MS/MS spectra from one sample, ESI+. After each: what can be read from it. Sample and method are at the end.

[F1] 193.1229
59.050 <509> [C3H7O+ (C9H10O lost)]
89.060 <109>
91.054 <70> [C7H7+ (C5H10O2 lost)]
93.070 <167> [C7H9+ (C5H8O2 lost)]
99.044 <61> [C5H7O2+ (C7H10 lost)]
101.060 <99> [C5H9O2+ (C7H8 lost)]
105.070 <118> [C8H9+ (C4H8O2 lost)]
107.049 <90> [C7H7O+ (C5H10O lost)]
107.086 <127> [C8H11+ (C4H6O2 lost)]
133.065 <60> [C9H9O+ (C3H8O lost)]
133.102 <253> [C10H13+ (C2H4O2 lost)]
135.081 <1000> [C9H11O+ (C3H6O lost)]
136.084 <99>
142.095 <68>
147.081 <69> [C10H11O+ (C2H6O lost)]
175.112 <122> [C12H15O+ (H2O lost)]
179.034 <86>
193.123 <82> [precursor]
Identity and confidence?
Ion formula C12H17O2+; adduct and structure open. (p = 1.00). Observed at 2.2 min.

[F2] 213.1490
71.049 <433> [C4H7O+ (C8H14O2 lost)]
93.070 <656> [C7H9+ (C5H12O3 lost)]
95.049 <337> [C6H7O+ (C6H14O2 lost)]
95.086 <779> [C7H11+ (C5H10O3 lost)]
99.044 <727> [C5H7O2+ (C7H14O lost)]
107.086 <523> [C8H11+ (C4H10O3 lost)]
109.101 <382> [C8H13+ (C4H8O3 lost)]
119.086 <614> [C9H11+ (C3H10O3 lost)]
133.101 <371> [C10H13+ (C2H8O3 lost)]
135.081 <389> [C9H11O+ (C3H10O2 lost)]
135.117 <992> [C10H15+ (C2H6O3 lost)]
137.096 <1000> [C9H13O+ (C3H8O2 lost)]
153.091 <359> [C9H13O2+ (C3H8O lost)]
155.107 <834> [C9H15O2+ (C3H6O lost)]
159.117 <728> [C12H15+ (3 H2O lost)]
169.086 <421> [C9H13O3+ (C3H8 lost)]
177.128 <724> [C12H17O+ (2 H2O lost)]
181.086 <577>
What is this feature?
Ion formula C12H21O3+; adduct and structure open. (p = 1.00). Observed at 2.6 min.

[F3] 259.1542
95.049 <901> [C6H7O+ (C7H16O4 lost)]
95.086 <365> [C7H11+ (C6H12O5 lost)]
97.065 <952> [C6H9O+ (C7H14O4 lost)]
99.044 <692> [C5H7O2+ (C8H16O3 lost)]
101.060 <672> [C5H9O2+ (C8H14O3 lost)]
111.081 <876> [C7H11O+ (C6H12O4 lost)]
127.076 <401> [C7H11O2+ (C6H12O3 lost)]
139.076 <506> [C8H11O2+ (C5H12O3 lost)]
153.091 <350> [C9H13O2+ (C4H10O3 lost)]
159.117 <340> [C12H15+ (CH8O5 lost)]
163.112 <344> [C11H15O+ (C2H8O4 lost)]
165.091 <342> [C10H13O2+ (C3H10O3 lost)]
177.128 <463> [C12H17O+ (CH6O4 lost)]
205.123 <751> [C13H17O2+ (3 H2O lost)]
207.102 <507> [C12H15O3+ (CH8O2 lost)]
223.133 <1000> [C13H19O3+ (2 H2O lost)]
225.112 <539> [C12H17O4+ (CH6O lost)]
243.123 <396> [C12H19O5+ (CH4 lost)]
Identity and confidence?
Ion formula C13H23O5+; adduct and structure open. (p = 0.99). Observed at 2.4 min.

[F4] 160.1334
62.060 <1000> [C2H8NO+ (C6H10O lost)]
71.086 <359> [C5H11+ (C3H7NO2 lost)]
72.937 <89>
90.948 <58>
97.065 <57> [C6H9O+ (C2H9NO lost)]
99.081 <149> [C6H11O+ (C2H7NO lost)]
105.070 <67>
113.964 <768>
119.086 <75>
131.975 <189>
138.034 <45>
142.123 <65> [C8H16NO+ (H2O lost)]
143.107 <198> [C8H15O2+ (NH3 lost)]
160.133 <67> [precursor]
What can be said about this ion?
Ion formula C8H18NO2+; adduct and structure open. Class: Organonitrogen compounds. (p = 1.00). Observed at 2.5 min.

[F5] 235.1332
69.034 <303> [C4H5O+ (C10H14O2 lost)]
93.070 <286> [C7H9+ (C7H10O3 lost)]
95.049 <227> [C6H7O+ (C8H12O2 lost)]
95.086 <235> [C7H11+ (C7H8O3 lost)]
97.065 <235> [C6H9O+ (C8H10O2 lost)]
99.044 <239> [C5H7O2+ (C9H12O lost)]
107.086 <250> [C8H11+ (C6H8O3 lost)]
109.065 <383> [C7H9O+ (C7H10O2 lost)]
113.964 <244>
121.065 <276> [C8H9O+ (C6H10O2 lost)]
135.081 <215> [C9H11O+ (C5H8O2 lost)]
159.081 <273> [C11H11O+ (C3H8O2 lost)]
163.112 <234> [C11H15O+ (C3H4O2 lost)]
175.112 <336> [C12H15O+ (C2H4O2 lost)]
181.102 <246> [C14H13+ (3 H2O lost)]
193.931 <249>
199.112 <1000> [C14H15O+ (2 H2O lost)]
217.122 <393> [C14H17O2+ (H2O lost)]
What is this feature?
Formula only (level 4): ion C14H19O3+; adduct uncertain. Observed at 2.5 min.

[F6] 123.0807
55.055 <51> [C4H7+ (C4H4O lost)]
67.055 <458> [C5H7+ (C3H4O lost)]
79.018 <71> [C5H3O+ (C3H8 lost)]
79.054 <1000> [C6H7+ (C2H4O lost)]
80.058 <78>
81.070 <342> [C6H9+ (C2H2O lost)]
93.070 <95> [C7H9+ (CH2O lost)]
95.049 <104> [C6H7O+ (C2H4 lost)]
95.086 <788> [C7H11+ (CO lost)]
96.089 <62>
105.070 <272> [C8H9+ (H2O lost)]
107.086 <44>
123.081 <753> [precursor]
Annotation?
Ion formula C8H11O+; adduct and structure open. (p = 1.00). Observed at 2.4 min.

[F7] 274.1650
95.049 <625> [C6H7O+ (C7H17NO4 lost)]
97.065 <648> [C6H9O+ (C7H15NO4 lost)]
99.044 <809> [C5H7O2+ (C8H17NO3 lost)]
109.065 <357> [C7H9O+ (C6H15NO4 lost)]
111.081 <560> [C7H11O+ (C6H13NO4 lost)]
119.086 <486> [C9H11+ (C4H13NO5 lost)]
123.081 <415> [C8H11O+ (C5H13NO4 lost)]
133.102 <460> [C10H13+ (C3H11NO5 lost)]
137.096 <398> [C9H13O+ (C4H11NO4 lost)]
141.091 <407> [C8H13O2+ (C5H11NO3 lost)]
153.091 <522> [C9H13O2+ (C4H11NO3 lost)]
193.123 <417> [C12H17O2+ (CH7NO3 lost)]
195.102 <334> [C11H15O3+ (C2H9NO2 lost)]
211.133 <687> [C12H19O3+ (CH5NO2 lost)]
221.118 <586> [C13H17O3+ (2 H2O + NH3 lost)]
223.133 <527>
239.128 <1000> [C13H19O4+ (H2O + NH3 lost)]
241.143 <327>
Identity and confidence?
Ion formula C13H24NO5+; adduct and structure open. (p = 0.97). Observed at 2.6 min.

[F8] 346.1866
85.029 <187> [C4H5O2+]
86.097 <47>
97.028 <42> [C5H5O2+]
99.044 <70> [C5H7O2+]
107.049 <1000> [C7H7O+]
108.053 <78>
127.039 <57> [C6H7O3+]
137.060 <53> [C8H9O2+]
145.050 <57> [C6H9O4+]
149.096 <466> [C10H13O+ (C6H15NO6 lost)]
173.060 <54> [C11H9O2+ (C5H19NO5 lost)]
183.102 <43> [C10H15O3+ (C6H13NO4 lost)]
187.144 <62>
215.107 <48> [C14H15O2+ (C2H13NO5 lost)]
265.143 <140> [C15H21O4+ (CH7NO3 lost)]
283.154 <122> [C15H23O5+ (CH5NO2 lost)]
293.175 <52>
Identity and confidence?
Ion C16H28NO7+, likely [M+NH4]+ of C16H24O7; structure open. (p = 0.97). Observed at 2.5 min.
Candidates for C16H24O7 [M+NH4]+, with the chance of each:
- Rhododendrin, CC(CCc1ccc(O)cc1)OC1OC(CO)C(O)C(O)C1O, p=0.42
- CC(O)CCc1ccc(OC2OC(CO)C(O)C(O)C2O)cc1, p=0.19
- CC(CCc1ccc(O)cc1)OC1C(O)C(O)OC(CO)C1O, p=0.03
- none of these, p=0.36

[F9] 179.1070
73.029 <114> [C3H5O2+ (C8H10 lost)]
85.028 <177> [C4H5O2+ (C7H10 lost)]
93.070 <137> [C7H9+ (C4H6O2 lost)]
95.049 <108> [C6H7O+ (C5H8O lost)]
97.028 <146> [C5H5O2+ (C6H10 lost)]
105.070 <205> [C8H9+ (C3H6O2 lost)]
107.086 <145> [C8H11+ (C3H4O2 lost)]
111.969 <178>
119.086 <329> [C9H11+ (C2H4O2 lost)]
121.101 <96> [C9H13+ (C2H2O2 lost)]
133.102 <1000> [C10H13+ (CH2O2 lost)]
134.105 <98>
135.081 <329> [C9H11O+ (C2H4O lost)]
137.060 <291> [C8H9O2+ (C3H6 lost)]
137.097 <106> [C9H13O+ (C2H2O lost)]
161.096 <122> [C11H13O+ (H2O lost)]
163.075 <982> [C10H11O2+ (CH4 lost)]
179.107 <194> [precursor]
What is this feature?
Ion formula C11H15O2+; adduct and structure open. (p = 1.00). Observed at 2.4 min.

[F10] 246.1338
71.049 <108> [C4H7O+ (C7H13NO4 lost)]
99.044 <130> [C5H7O2+ (C6H13NO3 lost)]
109.101 <136> [C8H13+ (C3H7NO5 lost)]
119.086 <99> [C9H11+ (C2H9NO5 lost)]
121.101 <102> [C9H13+ (C2H7NO5 lost)]
123.081 <371> [C8H11O+ (C3H9NO4 lost)]
127.112 <109> [C8H15O+ (C3H5NO4 lost)]
133.102 <160> [C10H13+ (CH7NO5 lost)]
151.112 <190> [C10H15O+ (CH5NO4 lost)]
165.091 <133> [C10H13O2+ (CH7NO3 lost)]
169.086 <1000> [C9H13O3+ (C2H7NO2 lost)]
170.089 <106>
183.102 <450> [C10H15O3+ (CH5NO2 lost)]
189.091 <154>
193.086 <206> [C11H13O3+ (2 H2O + NH3 lost)]
209.154 <177>
211.097 <277> [C11H15O4+ (H2O + NH3 lost)]
229.107 <453> [C11H17O5+ (NH3 lost)]
Best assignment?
Ion C11H20NO5+, likely [M+NH4]+ of C11H16O5; structure open. (p = 0.95). Observed at 2.6 min.

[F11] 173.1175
81.070 <189> [C6H9+ (C3H8O3 lost)]
95.086 <205> [C7H11+ (C2H6O3 lost)]
97.065 <1000> [C6H9O+ (C3H8O2 lost)]
98.068 <69>
123.081 <187> [C8H11O+ (CH6O2 lost)]
141.091 <809> [C8H13O2+ (CH4O lost)]
142.095 <77>
What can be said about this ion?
Ion formula C9H17O3+; adduct and structure open. (p = 1.00). Observed at 2.2 min.

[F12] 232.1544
97.065 <43> [C6H9O+ (C5H13NO3 lost)]
97.101 <46> [C7H13+ (C4H9NO4 lost)]
111.081 <604> [C7H11O+ (C4H11NO3 lost)]
119.086 <68> [C9H11+ (C2H11NO4 lost)]
133.102 <46> [C10H13+ (CH9NO4 lost)]
137.097 <52> [C9H13O+ (C2H9NO3 lost)]
139.076 <1000> [C8H11O2+ (C3H11NO2 lost)]
151.112 <50> [C10H15O+ (CH7NO3 lost)]
157.086 <235> [C8H13O3+ (C3H9NO lost)]
172.134 <75> [C9H18NO2+ (C2H4O2 lost)]
179.107 <104> [C11H15O2+ (2 H2O + NH3 lost)]
187.097 <42> [C9H15O4+ (C2H7N lost)]
197.118 <53> [C11H17O3+ (H2O + NH3 lost)]
217.107 <58>
232.154 <66> [precursor]
Best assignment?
Ion formula C11H22NO4+; adduct and structure open. (p = 1.00). Observed at 2.2 min.

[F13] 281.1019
55.018 <122> [C3H3O+]
81.034 <939> [C5H5O+]
89.060 <148> [C4H9O2+ (C10H8O4 lost)]
99.044 <181> [C5H7O2+ (C9H10O4 lost)]
181.086 <123> [C10H13O3+ (C4H4O3 lost)]
191.071 <185> [C11H11O3+ (C3H6O3 lost)]
192.079 <155> [C11H12O3+•]
197.082 <122> [C10H13O4+ (C4H4O2 lost)]
204.079 <188> [C12H12O3+•]
207.102 <131> [C12H15O3+ (C2H2O3 lost)]
209.081 <171> [C11H13O4+ (C3H4O2 lost)]
219.066 <124> [C12H11O4+ (C2H6O2 lost)]
220.073 <203> [C12H12O4+•]
221.081 <522> [C12H13O4+ (C2H4O2 lost)]
235.097 <244> [C13H15O4+ (CH2O2 lost)]
263.092 <1000> [C14H15O5+ (H2O lost)]
264.096 <169>
281.102 <237> [precursor]
Identity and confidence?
Precursor ion composition C14H17O6+; no structure assigned. Observed at 2.2 min.

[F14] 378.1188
70.065 <85>
86.096 <109>
99.044 <73> [C5H7O2+]
109.065 <67> [C7H9O+]
123.044 <76> [C7H7O2+]
139.039 <100> [C7H7O3+]
163.039 <67> [C9H7O3+]
164.107 <75> [C10H14NO+]
181.050 <177> [C9H9O4+ (C9H11NO4 lost)]
200.129 <112>
242.058 <129> [C14H10O4+•]
255.065 <343> [C15H11O4+ (C3H9NO4 lost)]
283.060 <350> [C16H11O5+ (C2H9NO3 lost)]
284.063 <84>
301.071 <1000> [C16H13O6+ (C2H7NO2 lost)]
302.074 <166>
323.197 <218>
359.233 <72>
Which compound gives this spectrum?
Ion C18H20NO8+, likely [M+NH4]+ of C18H16O8; structure open. (p = 0.93). Observed at 2.4 min.

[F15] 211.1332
71.049 <122> [C4H7O+ (C8H12O2 lost)]
93.070 <99> [C7H9+ (C5H10O3 lost)]
95.049 <751> [C6H7O+ (C6H12O2 lost)]
95.086 <62> [C7H11+ (C5H8O3 lost)]
96.053 <49>
99.044 <1000> [C5H7O2+ (C7H12O lost)]
100.047 <62>
105.034 <47> [C7H5O+ (C5H14O2 lost)]
107.086 <59> [C8H11+ (C4H8O3 lost)]
109.065 <250> [C7H9O+ (C5H10O2 lost)]
123.081 <54> [C8H11O+ (C4H8O2 lost)]
133.101 <93> [C10H13+ (C2H6O3 lost)]
135.081 <253> [C9H11O+ (C3H8O2 lost)]
149.060 <78> [C9H9O2+ (C3H10O lost)]
151.112 <128> [C10H15O+ (C2H4O2 lost)]
153.091 <357> [C9H13O2+ (C3H6O lost)]
169.122 <253> [C10H17O2+ (C2H2O lost)]
211.133 <53> [precursor]
Annotation?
Ion formula C12H19O3+; adduct and structure open. (p = 1.00). Observed at 2.2 min.

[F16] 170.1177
55.055 <377> [C4H7+ (C5H9NO2 lost)]
67.055 <257> [C5H7+ (C4H9NO2 lost)]
79.054 <371> [C6H7+ (C3H9NO2 lost)]
81.070 <278> [C6H9+ (C3H7NO2 lost)]
83.086 <591> [C6H11+ (C3H5NO2 lost)]
93.070 <377> [C7H9+ (C2H7NO2 lost)]
97.101 <738> [C7H13+ (C2H3NO2 lost)]
100.112 <475> [C6H14N+ (C3H2O2 lost)]
107.086 <884> [C8H11+ (CH5NO2 lost)]
109.101 <247> [C8H13+ (CH3NO2 lost)]
111.081 <392> [C7H11O+ (C2H5NO lost)]
124.112 <319> [C8H14N+ (CH2O2 lost)]
125.096 <1000> [C8H13O+ (CH3NO lost)]
135.081 <394> [C9H11O+ (H2O + NH3 lost)]
142.123 <237> [C8H16NO+ (CO lost)]
142.147 <219>
153.091 <298> [C9H13O2+ (NH3 lost)]
170.118 <518> [precursor]
What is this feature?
Ion formula C9H16NO2+; adduct and structure open. (p = 1.00). Observed at 2.5 min.
Candidates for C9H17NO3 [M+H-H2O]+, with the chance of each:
- 9-amino-9-oxononanoic acid, NC(=O)CCCCCCCC(=O)O, p=0.10
- none of these, p=0.90

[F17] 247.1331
95.049 <790> [C6H7O+ (C9H12O2 lost)]
105.070 <364> [C8H9+ (C7H10O3 lost)]
107.086 <440> [C8H11+ (C7H8O3 lost)]
119.086 <538> [C9H11+ (C6H8O3 lost)]
123.081 <812> [C8H11O+ (C7H8O2 lost)]
131.086 <510> [C10H11+ (C5H8O3 lost)]
135.081 <336> [C9H11O+ (C6H8O2 lost)]
145.102 <484> [C11H13+ (C4H6O3 lost)]
149.096 <522> [C10H13O+ (C5H6O2 lost)]
153.091 <743> [C9H13O2+ (C6H6O lost)]
159.081 <446> [C11H11O+ (C4H8O2 lost)]
159.117 <341> [C12H15+ (C3H4O3 lost)]
177.091 <478> [C11H13O2+ (C4H6O lost)]
195.102 <325> [C11H15O3+ (C4H4 lost)]
199.112 <1000> [C14H15O+ (CH4O2 lost)]
211.112 <373> [C15H15O+ (2 H2O lost)]
213.112 <718>
247.133 <698> [precursor]
What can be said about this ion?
Ion formula C15H19O3+; adduct and structure open. (p = 1.00). Observed at 2.5 min.

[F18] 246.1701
86.097 <1000> [C5H12N+ (C7H12O4 lost)]
87.100 <99>
95.049 <89> [C6H7O+ (C6H17NO3 lost)]
99.044 <149> [C5H7O2+ (C7H17NO2 lost)]
109.065 <57> [C7H9O+ (C5H15NO3 lost)]
132.102 <44> [C6H14NO2+ (C6H10O2 lost)]
151.112 <53> [C10H15O+ (C2H9NO3 lost)]
153.091 <98> [C9H13O2+ (C3H11NO2 lost)]
169.122 <66> [C10H17O2+ (C2H7NO2 lost)]
211.133 <107> [C12H19O3+ (H2O + NH3 lost)]
Identity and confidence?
Ion formula C12H24NO4+; adduct and structure open. (p = 0.99). Observed at 2.3 min.

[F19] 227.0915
55.018 <55> [C3H3O+ (C8H12O4 lost)]
73.029 <414> [C3H5O2+ (C8H10O3 lost)]
95.049 <60> [C6H7O+ (C5H8O4 lost)]
99.044 <40> [C5H7O2+ (C6H8O3 lost)]
123.044 <121> [C7H7O2+ (C4H8O3 lost)]
140.047 <506> [C7H8O3+•]
155.070 <969> [C8H11O3+ (C3H4O2 lost)]
156.074 <93>
181.050 <1000> [C9H9O4+ (C2H6O lost)]
181.086 <42> [C10H13O3+ (CH2O2 lost)]
182.053 <90>
209.081 <279> [C11H13O4+ (H2O lost)]
210.084 <41>
227.091 <224> [precursor]
Annotation?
Ion C11H15O5+, likely [M+H]+ of C11H14O5; structure open. Class: Organooxygen compounds. (p = 1.00). Observed at 2.4 min.
Candidates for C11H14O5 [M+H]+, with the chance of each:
- COc1cc(C(=O)CCO)cc(OC)c1O, p=0.44
- COc1cc(C(=O)CCO)cc(CO)c1O, p=0.03
- none of these, p=0.53

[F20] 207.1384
85.029 <688> [C4H5O2+ (C9H14 lost)]
93.070 <100> [C7H9+ (C6H10O2 lost)]
105.070 <145> [C8H9+ (C5H10O2 lost)]
107.086 <211> [C8H11+ (C5H8O2 lost)]
109.065 <120> [C7H9O+ (C6H10O lost)]
109.101 <158> [C8H13+ (C5H6O2 lost)]
119.086 <165> [C9H11+ (C4H8O2 lost)]
121.101 <143> [C9H13+ (C4H6O2 lost)]
123.081 <234> [C8H11O+ (C5H8O lost)]
123.117 <665> [C9H15+ (C4H4O2 lost)]
125.060 <132> [C7H9O2+ (C6H10 lost)]
131.086 <101> [C10H11+ (C3H8O2 lost)]
145.102 <140> [C11H13+ (C2H6O2 lost)]
147.117 <181> [C11H15+ (C2H4O2 lost)]
149.096 <1000> [C10H13O+ (C3H6O lost)]
150.099 <102>
189.128 <157> [C13H17O+ (H2O lost)]
207.138 <925> [precursor]
Best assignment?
Ion formula C13H19O2+; adduct and structure open. (p = 0.99). Observed at 2.3 min.

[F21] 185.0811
81.070 <43> [C6H9+ (C3H4O4 lost)]
95.086 <73> [C7H11+ (C2H2O4 lost)]
110.036 <49>
123.081 <196> [C8H11O+ (CH2O3 lost)]
125.060 <388> [C7H9O2+ (C2H4O2 lost)]
151.076 <88>
153.055 <1000> [C8H9O3+ (CH4O lost)]
154.058 <55>
154.063 <249> [C8H10O3+•]
170.058 <55>
185.081 <359> [precursor]
Identity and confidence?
Ion formula C9H13O4+; adduct and structure open. Possibly formed in the source. (p = 1.00). Observed at 2.2 min.

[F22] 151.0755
67.055 <42> [C5H7+ (C4H4O2 lost)]
79.054 <52> [C6H7+ (C3H4O2 lost)]
95.049 <53> [C6H7O+ (C3H4O lost)]
95.086 <138> [C7H11+ (C2O2 lost)]
105.070 <154> [C8H9+ (CH2O2 lost)]
123.081 <1000> [C8H11O+ (CO lost)]
124.084 <91>
128.020 <44>
151.076 <86> [precursor]
Best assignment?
Ion formula C9H11O2+; adduct and structure open. (p = 1.00). Observed at 2.2 min.

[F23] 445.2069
87.044 <125>
89.060 <278>
95.049 <65> [C6H7O+]
103.039 <345>
111.044 <157> [C6H7O2+]
133.086 <167>
147.081 <64> [C10H11O+]
159.081 <65> [C11H11O+]
159.117 <70> [C12H15+]
175.076 <95> [C11H11O2+]
187.112 <76> [C13H15O+]
193.087 <217> [C11H13O3+]
199.112 <91> [C14H15O+]
217.122 <69> [C14H17O2+]
229.122 <65> [C15H17O2+]
247.133 <248> [C15H19O3+ (C6H14O7 lost)]
265.144 <1000> [C15H21O4+ (C6H12O6 lost)]
266.147 <171>
Identity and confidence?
C21H32O10, [M+H]+: C1(O)C(CO)OC(OC2CC3(C)COC(C)(C2)C3(O)C=CC(C)=CC(=O)O)C(O)C1O or an isomer (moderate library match). Observed at 2.5 min.

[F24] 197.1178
57.034 <227> [C3H5O+ (C8H12O2 lost)]
85.029 <1000> [C4H5O2+ (C7H12O lost)]
93.070 <311> [C7H9+ (C4H8O3 lost)]
95.049 <310> [C6H7O+ (C5H10O2 lost)]
107.086 <227> [C8H11+ (C3H6O3 lost)]
109.065 <273> [C7H9O+ (C4H8O2 lost)]
109.101 <227> [C8H13+ (C3H4O3 lost)]
119.086 <243> [C9H11+ (C2H6O3 lost)]
133.102 <258> [C10H13+ (CH2O2 + H2O lost)]
135.081 <394> [C9H11O+ (C2H6O2 lost)]
137.060 <272> [C8H9O2+ (C3H8O lost)]
137.097 <304> [C9H13O+ (C2H4O2 lost)]
151.112 <220> [C10H15O+ (CH2O2 lost)]
153.091 <384> [C9H13O2+ (C2H4O lost)]
163.075 <208> [C10H11O2+ (CH6O lost)]
179.071 <294>
179.107 <324> [C11H15O2+ (H2O lost)]
181.086 <208> [C10H13O3+ (CH4 lost)]
Which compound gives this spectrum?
Ion formula C11H17O3+; adduct and structure open. (p = 0.92). Observed at 2.4 min.

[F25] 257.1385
95.049 <171> [C6H7O+ (C7H14O4 lost)]
97.065 <212> [C6H9O+ (C7H12O4 lost)]
99.044 <530> [C5H7O2+ (C8H14O3 lost)]
105.070 <233> [C8H9+ (C5H12O5 lost)]
109.065 <192> [C7H9O+ (C6H12O4 lost)]
111.081 <286> [C7H11O+ (C6H10O4 lost)]
123.081 <199> [C8H11O+ (C5H10O4 lost)]
133.065 <743> [C9H9O+ (C4H12O4 lost)]
137.060 <1000> [C8H9O2+ (C5H12O3 lost)]
141.091 <215> [C8H13O2+ (C5H8O3 lost)]
153.091 <327> [C9H13O2+ (C4H8O3 lost)]
165.091 <522> [C10H13O2+ (C3H8O3 lost)]
181.086 <301> [C10H13O3+ (C3H8O2 lost)]
195.102 <234> [C11H15O3+ (C2H6O2 lost)]
205.086 <176> [C12H13O3+ (CH8O2 lost)]
223.097 <299> [C12H15O4+ (CH6O lost)]
223.133 <194>
241.107 <551> [C12H17O5+ (CH4 lost)]
Which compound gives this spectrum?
Ion formula C13H21O5+; adduct and structure open. (p = 1.00). Observed at 2.4 min.

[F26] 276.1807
70.065 <741>
97.065 <335> [C6H9O+ (C7H17NO4 lost)]
99.044 <359> [C5H7O2+ (C8H19NO3 lost)]
101.060 <230> [C5H9O2+ (C8H17NO3 lost)]
111.081 <248> [C7H11O+ (C6H15NO4 lost)]
127.076 <287> [C7H11O2+ (C6H15NO3 lost)]
139.076 <175> [C8H11O2+ (C5H15NO3 lost)]
163.112 <191> [C11H15O+ (C2H11NO4 lost)]
177.091 <181> [C11H13O2+ (C2H13NO3 lost)]
177.128 <249> [C12H17O+ (CH9NO4 lost)]
205.123 <727> [C13H17O2+ (H9NO3 lost)]
207.138 <159>
211.133 <165> [C12H19O3+ (CH7NO2 lost)]
223.133 <1000> [C13H19O3+ (2 H2O + NH3 lost)]
224.136 <177>
241.143 <741> [C13H21O4+ (H2O + NH3 lost)]
243.159 <222>
259.154 <501> [C13H23O5+ (NH3 lost)]
Best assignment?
Ion formula C13H26NO5+; adduct and structure open. (p = 1.00). Observed at 2.3 min.

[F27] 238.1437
70.065 <125> [C4H8N+ (C9H12O3 lost)]
85.065 <77> [C5H9O+ (C8H11NO2 lost)]
89.060 <141>
93.070 <75> [C7H9+ (C6H11NO3 lost)]
95.049 <71> [C6H7O+ (C7H13NO2 lost)]
99.044 <112> [C5H7O2+ (C8H13NO lost)]
109.065 <107> [C7H9O+ (C6H11NO2 lost)]
111.081 <1000> [C7H11O+ (C6H9NO2 lost)]
123.081 <84> [C8H11O+ (C5H9NO2 lost)]
133.101 <83> [C10H13+ (C3H7NO3 lost)]
144.081 <629> [C10H10N+ (C3H10O3 lost)]
163.075 <76> [C10H11O2+ (C3H9NO lost)]
181.123 <83> [C11H17O2+ (C2H3NO lost)]
220.133 <459> [C13H18NO2+ (H2O lost)]
221.117 <102> [C13H17O3+ (NH3 lost)]
221.154 <99>
222.160 <223>
238.144 <456> [precursor]
Identity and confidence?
Ion formula C13H20NO3+; adduct and structure open. (p = 0.98). Observed at 2.6 min.

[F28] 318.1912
93.070 <149> [C7H9+]
95.049 <241> [C6H7O+]
99.044 <568> [C5H7O2+]
107.086 <156> [C8H11+]
109.065 <197> [C7H9O+]
111.081 <161> [C7H11O+]
149.096 <198> [C10H13O+ (C5H15NO5 lost)]
153.091 <152> [C9H13O2+ (C6H15NO4 lost)]
165.091 <167> [C10H13O2+ (C5H15NO4 lost)]
167.107 <265> [C10H15O2+ (C5H13NO4 lost)]
183.102 <296> [C10H15O3+ (C5H13NO3 lost)]
207.102 <144> [C12H15O3+ (C3H13NO3 lost)]
247.133 <348> [C15H19O3+ (H9NO3 lost)]
249.149 <174>
265.144 <1000> [C15H21O4+ (2 H2O + NH3 lost)]
266.147 <180>
267.159 <223>
283.154 <202> [C15H23O5+ (H2O + NH3 lost)]
Best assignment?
Ion C15H28NO6+, likely [M+NH4]+ of C15H24O6; structure open. (p = 0.94). Observed at 2.3 min.

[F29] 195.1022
71.050 <254> [C4H7O+ (C7H8O2 lost)]
73.029 <327> [C3H5O2+ (C8H10O lost)]
81.070 <242> [C6H9+ (C5H6O3 lost)]
89.060 <1000>
93.070 <545> [C7H9+ (C4H6O3 lost)]
97.029 <284> [C5H5O2+ (C6H10O lost)]
99.044 <271> [C5H7O2+ (C6H8O lost)]
107.086 <574> [C8H11+ (C3H4O3 lost)]
109.065 <313> [C7H9O+ (C4H6O2 lost)]
119.086 <439> [C9H11+ (C2H4O3 lost)]
121.102 <282> [C9H13+ (C2H2O3 lost)]
135.081 <760> [C9H11O+ (C2H4O2 lost)]
137.097 <440> [C9H13O+ (C2H2O2 lost)]
139.039 <415> [C7H7O3+ (C4H8 lost)]
149.096 <380> [C10H13O+ (CH2O2 lost)]
153.091 <521> [C9H13O2+ (C2H2O lost)]
177.091 <352> [C11H13O2+ (H2O lost)]
195.102 <408> [precursor]
What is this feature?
Ion C11H15O3+, likely [M+H]+ of C11H14O3; structure open. (p = 0.92). Observed at 2.5 min.

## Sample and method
Sample origin: Homo sapiens
MS platform: Q Exactive
Study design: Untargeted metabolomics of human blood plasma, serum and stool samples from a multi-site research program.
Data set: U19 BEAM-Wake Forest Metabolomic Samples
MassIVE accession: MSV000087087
